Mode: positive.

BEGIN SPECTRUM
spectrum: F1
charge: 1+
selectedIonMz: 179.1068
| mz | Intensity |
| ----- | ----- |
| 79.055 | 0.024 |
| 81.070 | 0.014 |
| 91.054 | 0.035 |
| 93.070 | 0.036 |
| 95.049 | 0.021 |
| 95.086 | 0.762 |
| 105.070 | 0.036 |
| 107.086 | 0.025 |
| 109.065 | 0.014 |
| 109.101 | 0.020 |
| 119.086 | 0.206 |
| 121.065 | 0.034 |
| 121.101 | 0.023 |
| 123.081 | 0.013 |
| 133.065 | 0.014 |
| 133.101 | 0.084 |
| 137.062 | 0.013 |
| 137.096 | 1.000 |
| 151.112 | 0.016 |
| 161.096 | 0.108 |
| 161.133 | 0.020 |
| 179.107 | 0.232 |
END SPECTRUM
The ion is C11H15O2+. (p = 1.00). Elutes at 6.5 min.
Peak assignments: 95.086 C7H11+ (C4H4O2 lost); 119.086 C9H11+ (C2H4O2 lost); 133.101 C10H13+ (CH2O2 lost); 137.096 C9H13O+ (C2H2O lost); 161.096 C11H13O+ (H2O lost); 179.107 C11H15O2+ precursor

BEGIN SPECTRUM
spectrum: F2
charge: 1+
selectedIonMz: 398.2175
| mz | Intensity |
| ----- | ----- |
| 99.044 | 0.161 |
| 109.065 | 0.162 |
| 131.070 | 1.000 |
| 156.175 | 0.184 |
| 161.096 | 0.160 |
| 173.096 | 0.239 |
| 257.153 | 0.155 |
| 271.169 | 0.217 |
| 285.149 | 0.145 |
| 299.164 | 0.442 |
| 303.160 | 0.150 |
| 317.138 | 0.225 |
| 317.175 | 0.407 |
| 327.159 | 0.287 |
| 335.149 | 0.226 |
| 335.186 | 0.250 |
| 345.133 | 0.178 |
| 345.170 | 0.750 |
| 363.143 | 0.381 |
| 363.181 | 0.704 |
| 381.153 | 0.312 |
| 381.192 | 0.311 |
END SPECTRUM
Ion C20H32NO7+, likely [M+NH4]+ of C20H28O7; structure open. (p = 0.95). Elutes at 6.5 min.
Peak assignments: 99.044 C5H7O2+; 109.065 C7H9O+; 131.070 C6H11O3+; 156.175 C10H22N+; 161.096 C11H13O+; 173.096 C12H13O+; 257.153 C17H21O2+ (C3H11NO5 lost); 271.169 C18H23O2+ (C2H9NO5 lost); 285.149 C18H21O3+ (C2H11NO4 lost); 299.164 C19H23O3+ (CH9NO4 lost); 303.160 C18H23O4+ (C2H9NO3 lost); 317.138 C18H21O5+ (C2H11NO2 lost); 317.175 C19H25O4+ (CH7NO3 lost); 327.159 C20H23O4+ (H9NO3 lost); 335.149 C18H23O6+ (C2H9NO lost); 335.186 C19H27O5+ (CH5NO2 lost); 345.170 C20H25O5+ (2 H2O + NH3 lost); 363.181 C20H27O6+ (H2O + NH3 lost); 381.192 C20H29O7+ (NH3 lost)

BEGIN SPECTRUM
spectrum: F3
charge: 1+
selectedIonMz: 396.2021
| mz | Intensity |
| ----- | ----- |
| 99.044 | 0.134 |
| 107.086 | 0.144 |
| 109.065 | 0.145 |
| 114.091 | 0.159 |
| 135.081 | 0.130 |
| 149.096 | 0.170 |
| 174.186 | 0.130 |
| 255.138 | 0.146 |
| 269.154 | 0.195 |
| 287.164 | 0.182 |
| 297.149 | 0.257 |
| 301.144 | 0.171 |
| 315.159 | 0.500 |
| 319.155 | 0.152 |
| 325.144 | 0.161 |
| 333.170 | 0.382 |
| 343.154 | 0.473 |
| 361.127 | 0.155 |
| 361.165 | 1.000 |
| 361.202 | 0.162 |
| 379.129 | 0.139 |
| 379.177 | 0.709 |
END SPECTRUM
Ion C20H30NO7+, likely [M+NH4]+ of C20H26O7; structure open. (p = 0.94). Elutes at 6.5 min.
Peak assignments: 99.044 C5H7O2+; 107.086 C8H11+; 109.065 C7H9O+; 135.081 C9H11O+; 149.096 C10H13O+; 174.186 C10H24NO+; 255.138 C17H19O2+ (C3H11NO5 lost); 269.154 C18H21O2+ (C2H9NO5 lost); 287.164 C18H23O3+ (C2H7NO4 lost); 297.149 C19H21O3+ (CH9NO4 lost); 301.144 C18H21O4+ (C2H9NO3 lost); 315.159 C19H23O4+ (CH7NO3 lost); 319.155 C18H23O5+ (C2H7NO2 lost); 325.144 C20H21O4+ (H9NO3 lost); 333.170 C19H25O5+ (CH5NO2 lost); 343.154 C20H23O5+ (2 H2O + NH3 lost); 361.165 C20H25O6+ (H2O + NH3 lost)

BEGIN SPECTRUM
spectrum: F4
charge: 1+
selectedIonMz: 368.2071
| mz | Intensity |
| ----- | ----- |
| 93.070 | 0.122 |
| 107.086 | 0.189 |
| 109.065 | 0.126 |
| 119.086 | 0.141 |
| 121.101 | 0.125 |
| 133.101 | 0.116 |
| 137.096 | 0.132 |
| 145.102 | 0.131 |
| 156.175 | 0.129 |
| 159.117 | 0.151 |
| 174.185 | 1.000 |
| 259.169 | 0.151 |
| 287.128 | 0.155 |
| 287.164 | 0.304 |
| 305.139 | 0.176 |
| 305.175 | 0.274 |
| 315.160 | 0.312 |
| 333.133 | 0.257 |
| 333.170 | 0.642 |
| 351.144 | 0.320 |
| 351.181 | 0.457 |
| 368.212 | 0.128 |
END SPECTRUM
The ion is C19H30NO6+. (p = 1.00). Elutes at 6.5 min.
Peak assignments: 93.070 C7H9+; 107.086 C8H11+; 109.065 C7H9O+; 119.086 C9H11+; 121.101 C9H13+; 133.101 C10H13+; 137.096 C9H13O+; 145.102 C11H13+; 156.175 C10H22N+; 159.117 C12H15+; 174.185 C10H24NO+ (C9H6O5 lost); 259.169 C17H23O2+ (C2H7NO4 lost); 287.128 C17H19O4+ (C2H11NO2 lost); 287.164 C18H23O3+ (CH7NO3 lost); 305.139 C17H21O5+ (C2H9NO lost); 305.175 C18H25O4+ (CH5NO2 lost); 315.160 C19H23O4+ (2 H2O + NH3 lost); 333.170 C19H25O5+ (H2O + NH3 lost); 351.181 C19H27O6+ (NH3 lost)

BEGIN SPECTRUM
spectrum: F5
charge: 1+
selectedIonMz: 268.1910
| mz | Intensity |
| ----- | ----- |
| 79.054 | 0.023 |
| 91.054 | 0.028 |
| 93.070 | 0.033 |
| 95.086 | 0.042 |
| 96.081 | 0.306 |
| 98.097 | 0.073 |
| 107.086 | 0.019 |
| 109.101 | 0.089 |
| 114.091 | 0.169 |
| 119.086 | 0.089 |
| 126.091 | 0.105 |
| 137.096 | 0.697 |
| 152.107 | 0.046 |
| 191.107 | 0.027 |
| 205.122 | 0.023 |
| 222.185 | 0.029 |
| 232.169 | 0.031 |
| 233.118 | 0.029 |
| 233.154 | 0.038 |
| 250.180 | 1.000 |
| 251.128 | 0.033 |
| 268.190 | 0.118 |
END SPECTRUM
The ion is C15H26NO3+. (p = 1.00). Elutes at 6.5 min.
Chance of each structure for C15H25NO3 [M+H]+: 2-[1-[(2-oxoazepan-1-yl)methyl]cyclohexyl]acetic acid, O=C(O)CC1(CN2CCCCCC2=O)CCCCC1, p=15%; other, p=85%
Peak assignments: 95.086 C7H11+ (C8H15NO3 lost); 96.081 C6H10N+ (C9H16O3 lost); 98.097 C6H12N+ (C9H14O3 lost); 109.101 C8H13+ (C7H13NO3 lost); 114.091 C6H12NO+ (C9H14O2 lost); 119.086 C9H11+ (C6H15NO3 lost); 126.091 C7H12NO+ (C8H14O2 lost); 137.096 C9H13O+ (C6H13NO2 lost); 152.107 C9H14NO+ (C6H12O2 lost); 250.180 C15H24NO2+ (H2O lost); 268.190 C15H26NO3+ precursor

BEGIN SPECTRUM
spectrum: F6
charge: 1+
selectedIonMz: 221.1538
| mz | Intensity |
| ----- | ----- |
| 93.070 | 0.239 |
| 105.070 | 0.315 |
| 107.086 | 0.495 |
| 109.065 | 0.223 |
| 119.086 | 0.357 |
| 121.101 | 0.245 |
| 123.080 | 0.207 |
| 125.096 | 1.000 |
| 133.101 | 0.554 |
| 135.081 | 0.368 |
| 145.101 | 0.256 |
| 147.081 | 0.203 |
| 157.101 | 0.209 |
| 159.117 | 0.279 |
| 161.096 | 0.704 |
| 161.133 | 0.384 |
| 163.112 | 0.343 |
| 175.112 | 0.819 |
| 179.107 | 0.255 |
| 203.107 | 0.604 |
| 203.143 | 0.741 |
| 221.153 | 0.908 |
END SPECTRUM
The ion is C14H21O2+. (p = 1.00). Elutes at 6.6 min.
Peak assignments: 93.070 C7H9+ (C7H12O2 lost); 105.070 C8H9+ (C6H12O2 lost); 107.086 C8H11+ (C6H10O2 lost); 109.065 C7H9O+ (C7H12O lost); 119.086 C9H11+ (C5H10O2 lost); 121.101 C9H13+ (C5H8O2 lost); 123.080 C8H11O+ (C6H10O lost); 125.096 C8H13O+ (C6H8O lost); 133.101 C10H13+ (C4H8O2 lost); 135.081 C9H11O+ (C5H10O lost); 145.101 C11H13+ (C3H8O2 lost); 147.081 C10H11O+ (C4H10O lost); 157.101 C12H13+ (C2H8O2 lost); 159.117 C12H15+ (C2H6O2 lost); 161.096 C11H13O+ (C3H8O lost); 161.133 C12H17+ (C2H4O2 lost); 163.112 C11H15O+ (C3H6O lost); 175.112 C12H15O+ (C2H6O lost); 179.107 C11H15O2+ (C3H6 lost); 203.143 C14H19O+ (H2O lost); 221.153 C14H21O2+ precursor

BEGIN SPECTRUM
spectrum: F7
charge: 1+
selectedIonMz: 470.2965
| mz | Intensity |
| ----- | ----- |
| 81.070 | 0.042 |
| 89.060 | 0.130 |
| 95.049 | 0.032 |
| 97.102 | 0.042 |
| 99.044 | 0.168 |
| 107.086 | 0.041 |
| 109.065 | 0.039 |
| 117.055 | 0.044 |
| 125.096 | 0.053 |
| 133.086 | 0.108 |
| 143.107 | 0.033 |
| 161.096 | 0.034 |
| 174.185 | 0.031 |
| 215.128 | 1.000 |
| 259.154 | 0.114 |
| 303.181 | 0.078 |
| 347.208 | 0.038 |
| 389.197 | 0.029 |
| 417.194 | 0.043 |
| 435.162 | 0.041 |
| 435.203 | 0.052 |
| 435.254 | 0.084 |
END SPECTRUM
Ion C21H44NO10+, likely [M+NH4]+ of C21H40O10; structure open. (p = 0.94). Elutes at 6.6 min.
Peak assignments: 81.070 C6H9+; 89.060 C4H9O2+; 97.102 C7H13+; 99.044 C5H7O2+; 107.086 C8H11+; 117.055 C5H9O3+; 125.096 C8H13O+; 133.086 C6H13O3+; 215.128 C11H19O4+

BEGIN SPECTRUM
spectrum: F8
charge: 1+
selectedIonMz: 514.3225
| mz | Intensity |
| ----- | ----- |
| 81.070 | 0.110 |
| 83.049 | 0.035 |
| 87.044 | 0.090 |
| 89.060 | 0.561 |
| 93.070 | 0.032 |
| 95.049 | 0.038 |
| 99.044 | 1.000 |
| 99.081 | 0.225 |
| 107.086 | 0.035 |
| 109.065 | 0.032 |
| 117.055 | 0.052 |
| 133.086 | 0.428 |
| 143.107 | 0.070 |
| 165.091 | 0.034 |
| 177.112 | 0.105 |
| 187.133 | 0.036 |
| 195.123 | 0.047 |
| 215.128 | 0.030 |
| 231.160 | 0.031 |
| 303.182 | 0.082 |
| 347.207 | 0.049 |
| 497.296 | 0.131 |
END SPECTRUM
Ion C23H48NO11+, likely [M+NH4]+ of C23H44O11; structure open. (p = 0.95). Elutes at 6.6 min.
Peak assignments: 81.070 C6H9+; 87.044 C4H7O2+; 89.060 C4H9O2+; 99.044 C5H7O2+; 99.081 C6H11O+; 117.055 C5H9O3+; 133.086 C6H13O3+; 143.107 C8H15O2+; 177.112 C8H17O4+; 195.123 C8H19O5+; 497.296 C23H45O11+ (NH3 lost)

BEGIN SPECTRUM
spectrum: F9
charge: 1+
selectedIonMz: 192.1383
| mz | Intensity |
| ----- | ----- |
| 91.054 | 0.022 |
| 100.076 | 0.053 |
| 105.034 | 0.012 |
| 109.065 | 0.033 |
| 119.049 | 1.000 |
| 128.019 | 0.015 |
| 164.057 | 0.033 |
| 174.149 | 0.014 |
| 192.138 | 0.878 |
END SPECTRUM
The ion is C12H18NO+. Likely class: Benzene and substituted derivatives. (p = 1.00). Elutes at 6.6 min.
Peak assignments: 100.076 C5H10NO+ (C7H8 lost); 119.049 C8H7O+ (C4H11N lost); 192.138 C12H18NO+ precursor

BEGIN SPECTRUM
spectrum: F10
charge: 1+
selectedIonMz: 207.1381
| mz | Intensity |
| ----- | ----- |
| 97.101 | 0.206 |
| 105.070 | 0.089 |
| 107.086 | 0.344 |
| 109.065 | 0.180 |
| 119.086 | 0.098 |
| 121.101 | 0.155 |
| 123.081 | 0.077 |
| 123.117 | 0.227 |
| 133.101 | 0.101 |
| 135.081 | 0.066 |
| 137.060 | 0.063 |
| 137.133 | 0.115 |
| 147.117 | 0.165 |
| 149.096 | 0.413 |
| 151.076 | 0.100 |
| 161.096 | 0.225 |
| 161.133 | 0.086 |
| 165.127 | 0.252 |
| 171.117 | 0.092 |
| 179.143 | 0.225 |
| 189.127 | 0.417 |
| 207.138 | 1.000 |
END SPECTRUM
The ion is C13H19O2+. (p = 1.00). Elutes at 6.6 min.
Peak assignments: 97.101 C7H13+ (C6H6O2 lost); 105.070 C8H9+ (C5H10O2 lost); 107.086 C8H11+ (C5H8O2 lost); 109.065 C7H9O+ (C6H10O lost); 119.086 C9H11+ (C4H8O2 lost); 121.101 C9H13+ (C4H6O2 lost); 123.081 C8H11O+ (C5H8O lost); 123.117 C9H15+ (C4H4O2 lost); 133.101 C10H13+ (C3H6O2 lost); 135.081 C9H11O+ (C4H8O lost); 137.060 C8H9O2+ (C5H10 lost); 137.133 C10H17+ (C3H2O2 lost); 147.117 C11H15+ (C2H4O2 lost); 149.096 C10H13O+ (C3H6O lost); 151.076 C9H11O2+ (C4H8 lost); 161.096 C11H13O+ (C2H6O lost); 161.133 C12H17+ (CH2O2 lost); 165.127 C11H17O+ (C2H2O lost); 171.117 C13H15+ (2 H2O lost); 179.143 C12H19O+ (CO lost); 189.127 C13H17O+ (H2O lost); 207.138 C13H19O2+ precursor

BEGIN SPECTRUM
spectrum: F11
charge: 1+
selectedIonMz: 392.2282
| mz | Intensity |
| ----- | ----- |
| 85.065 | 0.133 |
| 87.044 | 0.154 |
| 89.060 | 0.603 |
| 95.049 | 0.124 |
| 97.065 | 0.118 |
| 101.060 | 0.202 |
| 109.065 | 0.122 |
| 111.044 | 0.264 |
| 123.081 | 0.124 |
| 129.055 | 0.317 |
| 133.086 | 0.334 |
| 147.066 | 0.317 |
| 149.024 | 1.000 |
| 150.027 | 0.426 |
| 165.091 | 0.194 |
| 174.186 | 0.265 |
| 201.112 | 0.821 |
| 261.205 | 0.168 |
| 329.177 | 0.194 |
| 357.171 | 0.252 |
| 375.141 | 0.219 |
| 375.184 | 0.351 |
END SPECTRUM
The ion is C18H34NO8+. (p = 0.90). Elutes at 6.6 min.
Peak assignments: 85.065 C5H9O+; 87.044 C4H7O2+; 89.060 C4H9O2+; 95.049 C6H7O+; 97.065 C6H9O+; 101.060 C5H9O2+; 109.065 C7H9O+; 111.044 C6H7O2+; 123.081 C8H11O+; 129.055 C6H9O3+; 133.086 C6H13O3+; 147.066 C6H11O4+; 149.024 C8H5O3+; 165.091 C10H13O2+; 174.186 C10H24NO+; 201.112 C10H17O4+ (C8H17NO4 lost)

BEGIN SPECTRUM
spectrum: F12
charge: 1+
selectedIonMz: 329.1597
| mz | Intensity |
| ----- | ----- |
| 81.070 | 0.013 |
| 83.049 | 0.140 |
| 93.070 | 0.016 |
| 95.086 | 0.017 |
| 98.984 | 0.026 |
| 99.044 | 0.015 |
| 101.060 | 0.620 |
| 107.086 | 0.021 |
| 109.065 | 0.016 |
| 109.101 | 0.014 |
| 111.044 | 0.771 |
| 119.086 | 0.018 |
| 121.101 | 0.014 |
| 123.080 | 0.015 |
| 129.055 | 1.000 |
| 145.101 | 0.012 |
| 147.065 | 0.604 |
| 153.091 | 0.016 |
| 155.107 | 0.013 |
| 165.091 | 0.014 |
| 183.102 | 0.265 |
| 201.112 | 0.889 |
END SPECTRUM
The ion is C16H25O7+. (p = 0.99). Elutes at 6.6 min.
Chance of each structure for C16H26O8 [M+H-H2O]+: 6-[4-(5-carboxypentanoyloxy)butoxy]-6-oxohexanoic acid, O=C(O)CCCCC(=O)OCCCCOC(=O)CCCCC(=O)O, p=17%; 6-[3-(5-carboxypentanoyloxy)butoxy]-6-oxohexanoic acid, CC(CCOC(=O)CCCCC(=O)O)OC(=O)CCCCC(=O)O, p=12%; CC(COC(=O)CCCCC(=O)O)COC(=O)CCCCC(=O)O, p=12%; other, p=59%
Peak assignments: 83.049 C5H7O+; 101.060 C5H9O2+; 111.044 C6H7O2+; 129.055 C6H9O3+; 147.065 C6H11O4+ (C10H14O3 lost); 183.102 C10H15O3+ (C6H10O4 lost); 201.112 C10H17O4+ (C6H8O3 lost)

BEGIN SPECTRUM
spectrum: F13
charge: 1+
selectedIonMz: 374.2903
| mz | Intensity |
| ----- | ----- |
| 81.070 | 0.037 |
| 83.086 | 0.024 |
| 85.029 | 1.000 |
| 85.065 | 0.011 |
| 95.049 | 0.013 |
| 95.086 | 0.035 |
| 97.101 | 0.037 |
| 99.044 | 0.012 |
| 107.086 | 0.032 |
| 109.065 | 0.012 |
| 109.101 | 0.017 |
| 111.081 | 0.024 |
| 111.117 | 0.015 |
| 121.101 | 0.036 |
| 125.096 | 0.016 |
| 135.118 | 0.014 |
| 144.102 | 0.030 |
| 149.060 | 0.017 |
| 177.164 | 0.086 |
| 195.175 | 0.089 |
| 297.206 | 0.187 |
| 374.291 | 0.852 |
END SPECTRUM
Level 3: CAR 13:0;O | C20H39NO5 | [M+H]+. The places of the oxygens and of any double bond are not determined. Elutes at 6.7 min.
Peak assignments: 85.029 C4H5O2+; 177.164 C13H21+ (C7H19NO5 lost); 195.175 C13H23O+ (C7H17NO4 lost); 297.206 C17H29O4+ (C3H11NO lost); 374.291 C20H40NO5+ precursor

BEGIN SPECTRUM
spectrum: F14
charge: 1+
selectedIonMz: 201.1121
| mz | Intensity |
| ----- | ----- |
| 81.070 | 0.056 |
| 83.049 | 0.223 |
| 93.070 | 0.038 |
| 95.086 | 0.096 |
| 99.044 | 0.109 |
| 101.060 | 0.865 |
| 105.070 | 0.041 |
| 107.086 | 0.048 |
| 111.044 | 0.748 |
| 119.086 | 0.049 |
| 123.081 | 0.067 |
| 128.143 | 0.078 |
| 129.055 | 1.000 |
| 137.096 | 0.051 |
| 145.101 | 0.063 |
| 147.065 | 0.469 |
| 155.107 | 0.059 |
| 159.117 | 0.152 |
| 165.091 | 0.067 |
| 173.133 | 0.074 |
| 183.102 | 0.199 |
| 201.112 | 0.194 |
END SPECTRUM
The ion is C10H17O4+. (p = 1.00). Elutes at 6.7 min.
Peak assignments: 81.070 C6H9+ (C4H8O4 lost); 83.049 C5H7O+ (C5H10O3 lost); 95.086 C7H11+ (C3H6O4 lost); 99.044 C5H7O2+ (C5H10O2 lost); 101.060 C5H9O2+ (C5H8O2 lost); 105.070 C8H9+ (C2H8O4 lost); 107.086 C8H11+ (C2H6O4 lost); 111.044 C6H7O2+ (C4H10O2 lost); 119.086 C9H11+ (CH6O4 lost); 123.081 C8H11O+ (C2H6O3 lost); 129.055 C6H9O3+ (C4H8O lost); 137.096 C9H13O+ (CH2O2 + H2O lost); 147.065 C6H11O4+ (C4H6 lost); 155.107 C9H15O2+ (CH2O2 lost); 165.091 C10H13O2+ (2 H2O lost); 183.102 C10H15O3+ (H2O lost); 201.112 C10H17O4+ precursor

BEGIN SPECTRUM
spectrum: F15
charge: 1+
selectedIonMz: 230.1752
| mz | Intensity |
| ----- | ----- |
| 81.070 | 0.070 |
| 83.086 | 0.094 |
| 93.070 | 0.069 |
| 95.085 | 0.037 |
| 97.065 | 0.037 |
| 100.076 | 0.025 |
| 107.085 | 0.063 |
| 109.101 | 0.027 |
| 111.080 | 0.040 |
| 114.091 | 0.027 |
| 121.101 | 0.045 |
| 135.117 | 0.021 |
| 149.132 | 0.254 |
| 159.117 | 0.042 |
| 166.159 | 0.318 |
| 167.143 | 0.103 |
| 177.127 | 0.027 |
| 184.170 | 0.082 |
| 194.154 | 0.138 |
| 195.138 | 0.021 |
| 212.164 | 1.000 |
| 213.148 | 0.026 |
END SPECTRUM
Ion C12H24NO3+, likely [M+H]+ of C12H23NO3; structure open. (p = 0.98). Elutes at 6.7 min.
Chance of each structure for C12H23NO3 [M+H]+: 12-amino-12-oxododecanoic acid, NC(=O)CCCCCCCCCCC(=O)O (in silico), p=21%; other, p=79%
Peak assignments: 81.070 C6H9+ (C6H15NO3 lost); 83.086 C6H11+ (C6H13NO3 lost); 93.070 C7H9+ (C5H15NO3 lost); 107.085 C8H11+ (C4H13NO3 lost); 121.101 C9H13+ (C3H11NO3 lost); 149.132 C11H17+ (CH7NO3 lost); 159.117 C12H15+ (H9NO3 lost); 166.159 C11H20N+ (CH2O2 + H2O lost); 167.143 C11H19O+ (CH5NO2 lost); 184.170 C11H22NO+ (CH2O2 lost); 194.154 C12H20NO+ (2 H2O lost); 212.164 C12H22NO2+ (H2O lost)

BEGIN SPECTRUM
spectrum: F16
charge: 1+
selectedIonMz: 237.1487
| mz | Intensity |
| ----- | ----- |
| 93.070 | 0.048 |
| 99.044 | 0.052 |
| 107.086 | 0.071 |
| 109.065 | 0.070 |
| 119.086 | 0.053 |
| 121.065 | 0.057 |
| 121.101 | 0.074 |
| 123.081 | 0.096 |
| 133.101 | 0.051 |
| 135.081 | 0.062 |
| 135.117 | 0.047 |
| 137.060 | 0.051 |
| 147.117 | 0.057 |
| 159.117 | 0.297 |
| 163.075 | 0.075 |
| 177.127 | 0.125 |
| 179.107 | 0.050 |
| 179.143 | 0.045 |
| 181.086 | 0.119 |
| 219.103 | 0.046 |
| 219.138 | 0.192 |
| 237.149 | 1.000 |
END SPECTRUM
Ion C14H21O3+, likely [M+H]+ of C14H20O3; structure open. (p = 0.88). Elutes at 6.7 min.
Peak assignments: 93.070 C7H9+ (C7H12O3 lost); 99.044 C5H7O2+ (C9H14O lost); 107.086 C8H11+ (C6H10O3 lost); 109.065 C7H9O+ (C7H12O2 lost); 119.086 C9H11+ (C5H10O3 lost); 121.065 C8H9O+ (C6H12O2 lost); 121.101 C9H13+ (C5H8O3 lost); 123.081 C8H11O+ (C6H10O2 lost); 133.101 C10H13+ (C4H8O3 lost); 135.081 C9H11O+ (C5H10O2 lost); 135.117 C10H15+ (C4H6O3 lost); 137.060 C8H9O2+ (C6H12O lost); 147.117 C11H15+ (C3H6O3 lost); 159.117 C12H15+ (C2H6O3 lost); 163.075 C10H11O2+ (C4H10O lost); 177.127 C12H17O+ (C2H4O2 lost); 179.107 C11H15O2+ (C3H6O lost); 179.143 C12H19O+ (C2H2O2 lost); 181.086 C10H13O3+ (C4H8 lost); 219.138 C14H19O2+ (H2O lost); 237.149 C14H21O3+ precursor

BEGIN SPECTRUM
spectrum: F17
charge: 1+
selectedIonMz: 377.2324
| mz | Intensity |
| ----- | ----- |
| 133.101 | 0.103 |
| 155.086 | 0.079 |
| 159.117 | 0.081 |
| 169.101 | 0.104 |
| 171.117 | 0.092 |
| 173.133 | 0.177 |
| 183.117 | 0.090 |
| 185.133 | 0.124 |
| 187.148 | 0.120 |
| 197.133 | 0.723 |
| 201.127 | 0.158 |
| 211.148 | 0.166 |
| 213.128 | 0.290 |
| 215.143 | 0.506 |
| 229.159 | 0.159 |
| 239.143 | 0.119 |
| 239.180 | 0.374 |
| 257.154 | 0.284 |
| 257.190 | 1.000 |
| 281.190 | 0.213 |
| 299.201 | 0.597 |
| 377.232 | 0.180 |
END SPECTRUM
The ion is C22H33O5+. (p = 1.00). Elutes at 6.7 min.
Peak assignments: 133.101 C10H13+; 155.086 C12H11+; 159.117 C12H15+; 169.101 C13H13+; 171.117 C13H15+; 173.133 C13H17+; 183.117 C14H15+ (C8H18O5 lost); 185.133 C14H17+ (C8H16O5 lost); 187.148 C14H19+ (C8H14O5 lost); 197.133 C15H17+ (C7H16O5 lost); 201.127 C14H17O+ (C8H16O4 lost); 211.148 C16H19+ (C6H14O5 lost); 213.128 C15H17O+ (C7H16O4 lost); 215.143 C15H19O+ (C7H14O4 lost); 229.159 C16H21O+ (C6H12O4 lost); 239.180 C18H23+ (C4H10O5 lost); 257.154 C17H21O2+ (C5H12O3 lost); 257.190 C18H25O+ (C4H8O4 lost); 281.190 C20H25O+ (C2H8O4 lost); 299.201 C20H27O2+ (C2H6O3 lost); 377.232 C22H33O5+ precursor

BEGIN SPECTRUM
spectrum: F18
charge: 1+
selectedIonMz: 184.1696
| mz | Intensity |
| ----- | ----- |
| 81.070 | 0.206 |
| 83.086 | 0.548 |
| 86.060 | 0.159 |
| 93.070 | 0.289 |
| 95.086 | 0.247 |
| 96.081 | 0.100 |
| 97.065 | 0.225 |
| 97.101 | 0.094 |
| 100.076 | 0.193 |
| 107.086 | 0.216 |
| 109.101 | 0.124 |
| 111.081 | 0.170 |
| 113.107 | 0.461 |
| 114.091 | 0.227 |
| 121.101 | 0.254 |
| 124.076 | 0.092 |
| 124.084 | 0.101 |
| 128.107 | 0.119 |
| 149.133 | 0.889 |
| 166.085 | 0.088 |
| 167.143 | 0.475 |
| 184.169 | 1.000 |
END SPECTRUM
The ion is C11H22NO+. (p = 1.00). Elutes at 6.7 min.
Peak assignments: 81.070 C6H9+ (C5H13NO lost); 83.086 C6H11+ (C5H11NO lost); 86.060 C4H8NO+ (C7H14 lost); 93.070 C7H9+ (C4H13NO lost); 95.086 C7H11+ (C4H11NO lost); 96.081 C6H10N+ (C5H12O lost); 97.065 C6H9O+ (C5H13N lost); 97.101 C7H13+ (C4H9NO lost); 100.076 C5H10NO+ (C6H12 lost); 107.086 C8H11+ (C3H11NO lost); 109.101 C8H13+ (C3H9NO lost); 111.081 C7H11O+ (C4H11N lost); 114.091 C6H12NO+ (C5H10 lost); 121.101 C9H13+ (C2H9NO lost); 128.107 C7H14NO+ (C4H8 lost); 149.133 C11H17+ (H2O + NH3 lost); 167.143 C11H19O+ (NH3 lost); 184.169 C11H22NO+ precursor

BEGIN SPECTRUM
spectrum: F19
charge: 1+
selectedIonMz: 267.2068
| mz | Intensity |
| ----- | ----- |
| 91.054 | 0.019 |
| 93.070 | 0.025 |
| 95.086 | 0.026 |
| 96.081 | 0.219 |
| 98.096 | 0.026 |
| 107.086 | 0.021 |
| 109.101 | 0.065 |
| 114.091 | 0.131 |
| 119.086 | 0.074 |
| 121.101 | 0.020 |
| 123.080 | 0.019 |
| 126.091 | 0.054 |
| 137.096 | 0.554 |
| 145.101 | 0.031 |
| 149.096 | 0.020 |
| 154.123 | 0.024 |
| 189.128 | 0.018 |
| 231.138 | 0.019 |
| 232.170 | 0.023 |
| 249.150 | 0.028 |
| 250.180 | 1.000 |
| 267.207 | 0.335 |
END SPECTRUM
The ion is C15H27N2O2+. (p = 0.99). Elutes at 6.7 min.
Peak assignments: 96.081 C6H10N+ (C9H17NO2 lost); 109.101 C8H13+ (C7H14N2O2 lost); 114.091 C6H12NO+ (C9H15NO lost); 119.086 C9H11+ (C6H16N2O2 lost); 126.091 C7H12NO+ (C8H15NO lost); 137.096 C9H13O+ (C6H14N2O lost); 250.180 C15H24NO2+ (NH3 lost); 267.207 C15H27N2O2+ precursor

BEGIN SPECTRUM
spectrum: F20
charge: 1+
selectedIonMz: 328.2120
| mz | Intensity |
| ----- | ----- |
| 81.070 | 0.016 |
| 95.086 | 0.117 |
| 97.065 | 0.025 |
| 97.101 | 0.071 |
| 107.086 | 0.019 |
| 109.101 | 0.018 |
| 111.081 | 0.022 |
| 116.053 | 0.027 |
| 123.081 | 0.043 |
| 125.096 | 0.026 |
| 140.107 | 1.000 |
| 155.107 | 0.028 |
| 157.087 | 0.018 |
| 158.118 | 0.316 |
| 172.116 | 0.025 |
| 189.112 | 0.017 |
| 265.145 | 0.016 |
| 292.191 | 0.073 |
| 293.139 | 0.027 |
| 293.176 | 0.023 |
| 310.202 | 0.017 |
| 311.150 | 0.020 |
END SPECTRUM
The ion is C17H30NO5+. (p = 1.00). Elutes at 6.7 min.
Peak assignments: 95.086 C7H11+; 97.101 C7H13+; 123.081 C8H11O+; 140.107 C8H14NO+ (C9H16O4 lost); 158.118 C8H16NO2+ (C9H14O3 lost); 292.191 C17H26NO3+ (2 H2O lost)

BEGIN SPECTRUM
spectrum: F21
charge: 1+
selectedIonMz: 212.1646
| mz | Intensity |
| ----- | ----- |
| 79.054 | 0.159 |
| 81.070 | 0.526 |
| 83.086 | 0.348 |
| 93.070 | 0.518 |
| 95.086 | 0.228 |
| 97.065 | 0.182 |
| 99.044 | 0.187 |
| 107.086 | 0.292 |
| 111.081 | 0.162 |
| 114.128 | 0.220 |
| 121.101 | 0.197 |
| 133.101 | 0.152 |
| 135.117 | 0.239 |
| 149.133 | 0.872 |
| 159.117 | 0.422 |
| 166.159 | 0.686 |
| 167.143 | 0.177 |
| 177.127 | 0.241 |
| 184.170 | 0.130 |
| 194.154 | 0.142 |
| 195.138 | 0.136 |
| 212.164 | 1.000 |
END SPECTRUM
The ion is C12H22NO2+. (p = 1.00). Elutes at 6.7 min.
Peak assignments: 79.054 C6H7+ (C6H15NO2 lost); 81.070 C6H9+ (C6H13NO2 lost); 83.086 C6H11+ (C6H11NO2 lost); 93.070 C7H9+ (C5H13NO2 lost); 95.086 C7H11+ (C5H11NO2 lost); 97.065 C6H9O+ (C6H13NO lost); 99.044 C5H7O2+ (C7H15N lost); 107.086 C8H11+ (C4H11NO2 lost); 111.081 C7H11O+ (C5H11NO lost); 114.128 C7H16N+ (C5H6O2 lost); 121.101 C9H13+ (C3H9NO2 lost); 133.101 C10H13+ (C2H9NO2 lost); 135.117 C10H15+ (C2H7NO2 lost); 149.133 C11H17+ (CH5NO2 lost); 159.117 C12H15+ (2 H2O + NH3 lost); 166.159 C11H20N+ (CH2O2 lost); 167.143 C11H19O+ (CH3NO lost); 177.127 C12H17O+ (H2O + NH3 lost); 184.170 C11H22NO+ (CO lost); 194.154 C12H20NO+ (H2O lost); 195.138 C12H19O2+ (NH3 lost); 212.164 C12H22NO2+ precursor

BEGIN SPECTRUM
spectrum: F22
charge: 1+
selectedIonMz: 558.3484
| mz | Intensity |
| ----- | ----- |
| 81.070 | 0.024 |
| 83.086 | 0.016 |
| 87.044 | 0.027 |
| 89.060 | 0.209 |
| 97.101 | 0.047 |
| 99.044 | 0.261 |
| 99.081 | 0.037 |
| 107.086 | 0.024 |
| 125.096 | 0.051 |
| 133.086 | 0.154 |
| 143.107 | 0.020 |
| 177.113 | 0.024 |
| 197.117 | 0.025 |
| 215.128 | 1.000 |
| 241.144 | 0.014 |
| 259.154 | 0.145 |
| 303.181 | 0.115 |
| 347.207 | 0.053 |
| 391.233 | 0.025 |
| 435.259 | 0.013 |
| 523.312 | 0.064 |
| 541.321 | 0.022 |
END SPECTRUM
Ion C25H52NO12+, likely [M+NH4]+ of C25H48O12; structure open. (p = 0.99). Elutes at 6.7 min.
Chance of each structure for C25H48O12 [M+NH4]+: O=C(O)CCCCCCCC(=O)OCCOCCOCCOCCOCCOCCOCCOCCO (in silico), p=13%; O=C(CCCCCCCC(=O)OCCOCCOCCOCCO)OCCOCCOCCOCCO (in silico), p=9%; other, p=78%
Peak assignments: 89.060 C4H9O2+; 97.101 C7H13+; 99.044 C5H7O2+; 125.096 C8H13O+; 133.086 C6H13O3+; 215.128 C11H19O4+; 259.154 C13H23O5+; 303.181 C15H27O6+; 523.312 C25H47O11+ (H2O + NH3 lost)

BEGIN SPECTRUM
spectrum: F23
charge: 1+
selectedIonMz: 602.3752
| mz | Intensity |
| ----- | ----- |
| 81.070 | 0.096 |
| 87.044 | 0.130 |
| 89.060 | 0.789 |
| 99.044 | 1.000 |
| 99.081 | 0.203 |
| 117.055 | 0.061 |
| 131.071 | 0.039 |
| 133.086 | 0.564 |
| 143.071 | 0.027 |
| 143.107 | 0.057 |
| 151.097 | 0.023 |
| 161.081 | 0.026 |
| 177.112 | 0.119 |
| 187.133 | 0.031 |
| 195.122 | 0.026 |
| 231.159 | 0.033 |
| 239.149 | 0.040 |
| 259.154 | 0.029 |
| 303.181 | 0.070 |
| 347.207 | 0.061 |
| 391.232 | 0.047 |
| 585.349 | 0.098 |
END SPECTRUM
Ion C27H56NO13+, likely [M+NH4]+ of C27H52O13; structure open. (p = 1.00). Elutes at 6.8 min.
Peak assignments: 81.070 C6H9+; 87.044 C4H7O2+; 89.060 C4H9O2+; 99.044 C5H7O2+; 99.081 C6H11O+; 117.055 C5H9O3+; 133.086 C6H13O3+; 143.107 C8H15O2+; 177.112 C8H17O4+; 303.181 C15H27O6+; 585.349 C27H53O13+ (NH3 lost)

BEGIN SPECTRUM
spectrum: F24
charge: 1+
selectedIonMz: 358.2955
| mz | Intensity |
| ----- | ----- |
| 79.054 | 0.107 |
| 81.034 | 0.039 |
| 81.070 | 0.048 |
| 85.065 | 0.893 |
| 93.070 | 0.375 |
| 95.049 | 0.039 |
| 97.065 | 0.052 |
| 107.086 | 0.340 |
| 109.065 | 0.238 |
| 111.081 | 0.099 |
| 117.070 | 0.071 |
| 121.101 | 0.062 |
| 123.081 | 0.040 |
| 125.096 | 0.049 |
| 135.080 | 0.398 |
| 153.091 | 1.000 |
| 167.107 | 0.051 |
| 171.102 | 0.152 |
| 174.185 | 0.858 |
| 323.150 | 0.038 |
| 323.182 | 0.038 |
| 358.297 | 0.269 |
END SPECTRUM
Precursor ion composition C20H40NO4+; no structure assigned. Elutes at 6.8 min.
Peak assignments: 79.054 C6H7+; 81.070 C6H9+; 85.065 C5H9O+; 93.070 C7H9+; 97.065 C6H9O+; 107.086 C8H11+; 109.065 C7H9O+; 111.081 C7H11O+; 117.070 C9H9+; 121.101 C9H13+; 123.081 C8H11O+; 125.096 C8H13O+; 135.080 C9H11O+; 153.091 C9H13O2+; 167.107 C10H15O2+ (C10H25NO2 lost); 171.102 C9H15O3+ (C11H25NO lost); 174.185 C10H24NO+ (C10H16O3 lost); 358.297 C20H40NO4+ precursor

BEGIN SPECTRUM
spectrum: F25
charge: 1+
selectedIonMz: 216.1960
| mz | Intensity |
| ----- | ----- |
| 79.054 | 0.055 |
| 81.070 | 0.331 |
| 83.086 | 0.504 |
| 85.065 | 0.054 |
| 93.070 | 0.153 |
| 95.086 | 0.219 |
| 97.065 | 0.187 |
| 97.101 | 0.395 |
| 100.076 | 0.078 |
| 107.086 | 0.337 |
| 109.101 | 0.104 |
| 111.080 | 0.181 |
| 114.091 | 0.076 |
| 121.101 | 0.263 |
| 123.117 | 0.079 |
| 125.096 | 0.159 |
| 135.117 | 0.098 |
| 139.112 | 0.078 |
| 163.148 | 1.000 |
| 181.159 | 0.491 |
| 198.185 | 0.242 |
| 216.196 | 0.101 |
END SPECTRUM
The ion is C12H26NO2+. (p = 1.00). Elutes at 6.8 min.
Peak assignments: 79.054 C6H7+ (C6H19NO2 lost); 81.070 C6H9+ (C6H17NO2 lost); 83.086 C6H11+ (C6H15NO2 lost); 85.065 C5H9O+ (C7H17NO lost); 93.070 C7H9+ (C5H17NO2 lost); 95.086 C7H11+ (C5H15NO2 lost); 97.065 C6H9O+ (C6H17NO lost); 97.101 C7H13+ (C5H13NO2 lost); 100.076 C5H10NO+ (C7H16O lost); 107.086 C8H11+ (C4H15NO2 lost); 109.101 C8H13+ (C4H13NO2 lost); 111.080 C7H11O+ (C5H15NO lost); 114.091 C6H12NO+ (C6H14O lost); 121.101 C9H13+ (C3H13NO2 lost); 123.117 C9H15+ (C3H11NO2 lost); 135.117 C10H15+ (C2H11NO2 lost); 139.112 C9H15O+ (C3H11NO lost); 163.148 C12H19+ (2 H2O + NH3 lost); 181.159 C12H21O+ (H2O + NH3 lost); 198.185 C12H24NO+ (H2O lost); 216.196 C12H26NO2+ precursor

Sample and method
Source given for the study: environmental samples
Mass spectrometer: Q Exactive
Study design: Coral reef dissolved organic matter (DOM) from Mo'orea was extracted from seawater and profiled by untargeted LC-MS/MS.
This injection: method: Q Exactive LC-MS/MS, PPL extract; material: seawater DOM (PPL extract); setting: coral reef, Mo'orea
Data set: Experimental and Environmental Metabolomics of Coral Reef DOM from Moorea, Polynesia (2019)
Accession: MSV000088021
